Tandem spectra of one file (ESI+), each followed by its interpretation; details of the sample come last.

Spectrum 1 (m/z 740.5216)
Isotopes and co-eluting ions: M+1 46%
95.086 4 C7H11+
313.273 20 C19H37O3+
599.503 69 C39H67O4+
600.505 34
601.518 100 C39H69O4+
602.521 33
Interpretation: Level 3: PE 36:4 | C41H74NO8P | [M+H]+. RT = 11.8 min Energy setting: 15.

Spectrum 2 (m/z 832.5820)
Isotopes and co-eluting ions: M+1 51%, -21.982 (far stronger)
86.097 11 C5H12N+
125.001 4
184.073 100
506.363 4
546.946 4
589.116 3
649.519 34
650.510 4
650.524 11
773.485 4
773.497 5
773.515 10
774.503 4 C42H74NNaO8P+
774.515 5
774.528 3
832.583 46 C46H84NNaO8P+ precursor
Interpretation: Composition C46H84NNaO8P+; not identified further. Class: Glycerophospholipids. Another ion of the same compound would help confirm this. RT = 11.9 min Energy setting: 15.

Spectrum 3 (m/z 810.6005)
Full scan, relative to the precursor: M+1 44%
86.097 10 C5H12N+
125.000 8 C2H6O4P+
184.074 100
185.077 6
810.601 37 C46H85NO8P+ precursor
Interpretation: C46H85NO8P+; most likely C46H84NO8P as [M+H]+. No structure assigned. Class: Glycerophospholipids. RT = 12.0 min Energy setting: 15.

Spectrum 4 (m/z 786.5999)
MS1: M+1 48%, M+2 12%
86.097 9 C5H12N+
125.000 8 C2H6O4P+
184.073 100
185.076 5
786.600 28 C44H85NO8P+ precursor
Interpretation: Composition C44H85NO8P+; not identified further. Class: Glycerophospholipids. RT = 12.0 min Energy setting: 15.

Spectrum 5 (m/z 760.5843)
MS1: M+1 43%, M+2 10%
86.097 8 C5H12N+
125.000 6 C2H6O4P+
184.073 100
185.077 6
760.584 23 C42H83NO8P+ precursor
Interpretation: Lipid: PC 34:1 (C42H82NO8P, [M+H]+). RT = 12.1 min Energy setting: 15.

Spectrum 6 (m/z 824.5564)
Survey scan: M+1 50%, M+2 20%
86.097 8 C5H12N+
125.000 10
184.073 100
185.077 10
765.485 33 C41H75KO8P+
766.486 15
824.556 68 C44H84KNO8P+ precursor
Interpretation: Lipid PC 36:2 (C44H84NO8P, [M+K]+); chains and positions are not fixed. Another ion of the same compound would help confirm this. RT = 12.3 min Energy setting: 15.

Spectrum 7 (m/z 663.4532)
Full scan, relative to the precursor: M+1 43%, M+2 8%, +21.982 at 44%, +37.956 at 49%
251.047 3
327.078 29 C18H16O4P+
383.140 35 C22H24O4P+
384.144 8
439.203 52 C26H32O4P+
440.205 18
495.266 100 C30H40O4P+
496.268 35
497.270 6
551.328 45 C34H48O4P+
552.331 18
553.334 4
607.389 41
608.395 17
609.400 4
663.453 24 C42H64O4P+ precursor
Interpretation: Level 2: Tris(2,4-di-tert-butylphenyl)phosphate | C42H63O4P | [M+H]+ | CC(C)(C)c1ccc(OP(=O)(Oc2ccc(C(C)(C)C)cc2C(C)(C)C)Oc2ccc(C(C)(C)C)cc2C(C)(C)C)c(C(C)(C)C)c1. RT = 12.4 min Energy setting: 15.

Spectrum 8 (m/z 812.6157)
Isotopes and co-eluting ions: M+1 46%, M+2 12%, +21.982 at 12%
86.096 8 C5H12N+
125.000 5 C2H6O4P+
184.073 100
185.077 5
812.615 34 C46H87NO8P+ precursor
Interpretation: Fragments are those of a phosphatidylcholine. Mass fits PC 38:3, C46H86NO8P, as [M+H]+. RT = 12.5 min Energy setting: 15.

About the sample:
MS platform: Waters SYNAPT G2-S
